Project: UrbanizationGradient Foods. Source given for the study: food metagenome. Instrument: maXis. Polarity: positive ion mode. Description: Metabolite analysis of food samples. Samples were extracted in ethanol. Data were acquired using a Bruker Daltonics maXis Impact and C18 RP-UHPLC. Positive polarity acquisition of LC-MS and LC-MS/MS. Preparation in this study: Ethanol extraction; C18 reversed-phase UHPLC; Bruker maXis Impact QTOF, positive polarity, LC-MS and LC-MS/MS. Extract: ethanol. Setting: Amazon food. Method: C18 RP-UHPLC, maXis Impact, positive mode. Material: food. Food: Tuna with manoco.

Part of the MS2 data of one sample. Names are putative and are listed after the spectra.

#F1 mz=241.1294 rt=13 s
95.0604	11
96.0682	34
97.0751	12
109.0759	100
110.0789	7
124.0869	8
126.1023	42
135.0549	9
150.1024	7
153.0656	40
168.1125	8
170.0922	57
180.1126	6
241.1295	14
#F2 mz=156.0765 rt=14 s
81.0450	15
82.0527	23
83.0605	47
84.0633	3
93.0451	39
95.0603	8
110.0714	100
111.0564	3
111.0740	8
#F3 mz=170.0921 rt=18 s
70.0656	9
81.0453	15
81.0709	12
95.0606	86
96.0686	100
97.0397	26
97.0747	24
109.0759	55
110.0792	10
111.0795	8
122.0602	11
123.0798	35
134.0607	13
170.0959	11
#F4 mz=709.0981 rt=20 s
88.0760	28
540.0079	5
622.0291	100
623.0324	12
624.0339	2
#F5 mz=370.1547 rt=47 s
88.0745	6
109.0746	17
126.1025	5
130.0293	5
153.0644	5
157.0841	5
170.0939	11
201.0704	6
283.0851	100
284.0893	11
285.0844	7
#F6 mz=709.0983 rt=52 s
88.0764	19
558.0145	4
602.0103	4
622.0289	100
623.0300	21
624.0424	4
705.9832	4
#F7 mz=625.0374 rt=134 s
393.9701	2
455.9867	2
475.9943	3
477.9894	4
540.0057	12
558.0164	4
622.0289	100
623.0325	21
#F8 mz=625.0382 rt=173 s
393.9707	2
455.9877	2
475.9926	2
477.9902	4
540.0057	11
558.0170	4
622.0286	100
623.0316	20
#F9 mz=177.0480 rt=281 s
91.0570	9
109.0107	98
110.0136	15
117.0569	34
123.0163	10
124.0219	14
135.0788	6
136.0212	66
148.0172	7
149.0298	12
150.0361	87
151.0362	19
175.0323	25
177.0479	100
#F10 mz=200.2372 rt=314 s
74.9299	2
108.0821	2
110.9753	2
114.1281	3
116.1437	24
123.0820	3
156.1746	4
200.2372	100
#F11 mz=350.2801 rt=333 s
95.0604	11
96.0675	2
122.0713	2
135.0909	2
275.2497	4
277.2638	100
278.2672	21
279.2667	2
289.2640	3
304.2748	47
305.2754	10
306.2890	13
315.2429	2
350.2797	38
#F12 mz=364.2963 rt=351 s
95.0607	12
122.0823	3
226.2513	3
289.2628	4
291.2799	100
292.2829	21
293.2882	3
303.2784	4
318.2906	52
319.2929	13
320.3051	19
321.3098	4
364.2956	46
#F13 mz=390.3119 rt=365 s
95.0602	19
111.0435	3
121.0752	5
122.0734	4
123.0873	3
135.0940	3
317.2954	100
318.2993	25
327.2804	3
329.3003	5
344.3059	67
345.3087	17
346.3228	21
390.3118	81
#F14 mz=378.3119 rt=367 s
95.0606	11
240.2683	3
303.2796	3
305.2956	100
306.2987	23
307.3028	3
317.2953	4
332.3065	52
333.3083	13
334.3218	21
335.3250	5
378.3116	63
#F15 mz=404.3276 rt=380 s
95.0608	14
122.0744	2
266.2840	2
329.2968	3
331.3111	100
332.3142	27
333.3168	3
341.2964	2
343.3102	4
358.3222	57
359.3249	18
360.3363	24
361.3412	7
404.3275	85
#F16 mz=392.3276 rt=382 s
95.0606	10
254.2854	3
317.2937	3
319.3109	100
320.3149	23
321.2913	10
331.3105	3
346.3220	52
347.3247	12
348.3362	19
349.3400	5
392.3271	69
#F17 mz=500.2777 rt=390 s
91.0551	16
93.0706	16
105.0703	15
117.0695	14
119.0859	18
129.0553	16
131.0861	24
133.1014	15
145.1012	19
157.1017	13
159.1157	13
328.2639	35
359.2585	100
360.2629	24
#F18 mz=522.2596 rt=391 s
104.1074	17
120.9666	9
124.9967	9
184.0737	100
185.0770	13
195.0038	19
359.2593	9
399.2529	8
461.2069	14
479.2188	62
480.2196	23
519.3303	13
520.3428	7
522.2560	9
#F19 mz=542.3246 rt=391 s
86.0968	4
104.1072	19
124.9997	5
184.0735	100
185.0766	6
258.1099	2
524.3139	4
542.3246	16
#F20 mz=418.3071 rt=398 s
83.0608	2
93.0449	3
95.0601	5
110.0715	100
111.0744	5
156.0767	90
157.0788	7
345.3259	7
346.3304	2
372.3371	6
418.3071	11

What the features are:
F1 (241.1294): Neutral formula C10H16N4O3 ([M+H]+); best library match Anserine, SMILES n1(C)cncc1CC(N=C(O)CCN)C(=O)O. Compound class: Peptidomimetics.
Fragment ions: 95.0604 = C5H7N2+; 109.0759 = C6H9N2+; 124.0869 = C6H10N3+; 126.1023 = C6H12N3+; 135.0549 = C7H7N2O+; 150.1024 = C8H12N3+ loss of C2H5NO3; 153.0656 = C7H9N2O2+ loss of C3H8N2O; 168.1125 = C8H14N3O+ loss of C2H3NO2; 170.0922 = C7H12N3O2+ loss of C3H5NO; 180.1126 = C9H14N3O+ loss of CH3NO2; 241.1295 = precursor
F2 (156.0765): histidine, C6H9N3O2, [M+H]+, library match (level 2). SMILES NC(Cc1cnc[nH]1)C(=O)O. Compound class: Carboxylic acids and derivatives.
Fragment ions: 81.0450 = C4H5N2+ loss of C2H5NO2; 83.0605 = C4H7N2+ loss of C2H3NO2; 93.0451 = C5H5N2+ loss of CH5NO2; 95.0603 = C5H7N2+ loss of CH3NO2; 110.0714 = C5H8N3+ histidine immonium
F3 (170.0921): Formula C7H11N3O2, ion [M+H]+. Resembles 3-methylhistidine (Cn1cncc1CC(N)C(=O)O) but not peak for peak; possibly an isomer. Alternative with the same formula: 1-Methyl-L-histidine (Cn1cnc(CC(N)C(=O)O)c1). Compound class: Organic acids and derivatives > Carboxylic acids and derivatives.
Fragment ions: 70.0656 = C4H8N+; 81.0453 = C4H5N2+ loss of C3H7NO2; 95.0606 = C5H7N2+ loss of C2H5NO2; 109.0759 = C6H9N2+ loss of CH3NO2
F4 (709.0981): Unknown.
F5 (370.1547): Ion C15H24N5O4S+, likely [M+H]+ of C15H23N5O4S; structure open. Class: Carboxylic acids and derivatives.
Fragment ions: 126.1025 = C6H12N3+; 283.0851 = C11H15N4O3S+ loss of C4H9NO
Candidates for C15H23N5O4S [M+H]+, with the chance of each: 0.21 Cn1cncc1CC(NC(=O)CCNC(=S)N1CCOCC1)C(=O)O (in silico); 0.79 none of these
F6 (709.0983): Not annotated.
F7 (625.0374): Unassigned.
F8 (625.0382): Unassigned.
F9 (177.0480): The ion is C9H9N2S+. Class: Benzothiazoles. May be an in-source fragment.
Fragment ions: 109.0107 = C6H5S+ loss of C3H4N2; 117.0569 = C8H7N+•; 124.0219 = C6H6NS+ loss of C3H3N; 136.0212 = C7H6NS+ loss of C2H3N; 149.0298 = C8H7NS+•; 177.0479 = precursor
F10 (200.2372): The ion is C13H30N+. Class: Organonitrogen compounds.
Fragment ions: 114.1281 = C7H16N+ loss of C6H14; 116.1437 = C7H18N+ loss of C6H12; 156.1746 = C10H22N+ loss of C3H8; 200.2372 = precursor
F11 (350.2801): Ion C20H36N3O2+, likely [M+H]+ of C20H35N3O2; structure open.
Fragment ions: 95.0604 = C5H7N2+; 277.2638 = C18H33N2+ loss of C2H3NO2; 304.2748 = C19H34N3+ loss of CH2O2; 306.2890 = C19H36N3+ loss of CO2; 350.2797 = precursor
F12 (364.2963): The ion is C21H38N3O2+.
Fragment ions: 95.0607 = C5H7N2+; 289.2628 = C19H33N2+ loss of C2H5NO2; 291.2799 = C19H35N2+ loss of C2H3NO2; 303.2784 = C20H35N2+ loss of CH3NO2; 318.2906 = C20H36N3+ loss of CH2O2; 320.3051 = C20H38N3+ loss of CO2; 364.2956 = precursor
Candidates for C21H37N3O2 [M+H]+, with the chance of each: 0.14 CCCCCCCCCCCCCCC1NC(C(=O)O)Cc2[nH]cnc21 (in silico); 0.86 none of these
F13 (390.3119): The ion is C23H40N3O2+.
Fragment ions: 95.0602 = C5H7N2+; 121.0752 = C7H9N2+; 317.2954 = C21H37N2+ loss of C2H3NO2; 344.3059 = C22H38N3+ loss of CH2O2; 346.3228 = C22H40N3+ loss of CO2; 390.3118 = precursor
Candidates for C23H39N3O2 [M+H]+, with the chance of each: 0.11 CCCCC=CCC=CCCCCCCCCNC(Cc1cnc[nH]1)C(=O)O (in silico); 0.04 CCCCCCCCC=CCCCCCCC1NC(C(=O)O)Cc2[nH]cnc21 (in silico); 0.85 none of these
F14 (378.3119): Ion C22H40N3O2+, likely [M+H]+ of C22H39N3O2; structure open. Class: Carboxylic acids and derivatives.
Fragment ions: 95.0606 = C5H7N2+; 305.2956 = C20H37N2+ loss of C2H3NO2; 317.2953 = C21H37N2+ loss of CH3NO2; 332.3065 = C21H38N3+ loss of CH2O2; 334.3218 = C21H40N3+ loss of CO2; 378.3116 = precursor
Candidates for C22H39N3O2 [M+H]+, with the chance of each: 0.19 CCCCCCCCCCCCCCCC1NC(C(=O)O)Cc2[nH]cnc21 (in silico); 0.81 none of these
F15 (404.3276): The ion is C24H42N3O2+. Class: Carboxylic acids and derivatives.
Fragment ions: 95.0608 = C5H7N2+; 331.3111 = C22H39N2+ loss of C2H3NO2; 358.3222 = C23H40N3+ loss of CH2O2; 360.3363 = C23H42N3+ loss of CO2; 404.3275 = precursor
F16 (392.3276): Ion C23H42N3O2+, likely [M+H]+ of C23H41N3O2; structure open. Class: Carboxylic acids and derivatives.
Fragment ions: 95.0606 = C5H7N2+; 319.3109 = C21H39N2+ loss of C2H3NO2; 321.2913 = C20H37N2O+ loss of C3H5NO; 346.3220 = C22H40N3+ loss of CH2O2; 348.3362 = C22H42N3+ loss of CO2; 392.3271 = precursor
Candidates for C23H41N3O2 [M+H]+, with the chance of each: 0.09 CCCCCCCCC=CCCCCCCCNC(Cc1cnc[nH]1)C(=O)O (in silico); 0.06 CCCCCCCCCCCCCCCCC1NC(C(=O)O)Cc2[nH]cnc21 (in silico); 0.85 none of these
F17 (500.2777): Lipid: LPE 20:5 (C25H42NO7P, [M+H]+). Double-bond position and branching are not determined.
Fragment ions: 91.0551 = C7H7+; 93.0706 = C7H9+; 105.0703 = C8H9+; 117.0695 = C9H9+; 119.0859 = C9H11+; 129.0553 = C6H9O3+; 131.0861 = C10H11+; 133.1014 = C10H13+; 145.1012 = C11H13+; 157.1017 = C12H13+; 328.2639 = C22H34NO+; 359.2585 = C23H35O3+
F18 (522.2596): The ion is C25H42NNaO7P+. Class: Glycerophospholipids.
Fragment ions: 104.1074 = C5H14NO+; 195.0038 = C3H9NaO6P+; 359.2593 = C23H35O3+; 461.2069 = C23H35NaO6P+ loss of C2H7NO; 479.2188 = C23H37NaO7P+ loss of C2H5N; 522.2560 = precursor
F19 (542.3246): Fragments are those of a lysophosphatidylcholine. Mass fits LPC 20:5, C28H48NO7P, as [M+H]+.
Fragment ions: 86.0968 = C5H12N+; 104.1072 = C5H14NO+; 124.9997 = C2H6O4P+; 184.0735 = C5H15NO4P+; 542.3246 = precursor
F20 (418.3071): Ion C24H40N3O3+, likely [M+H]+ of C24H39N3O3; structure open. Class: Carboxylic acids and derivatives.
Fragment ions: 95.0601 = C5H7N2+; 110.0715 = C5H8N3+; 156.0767 = C6H10N3O2+; 418.3071 = precursor
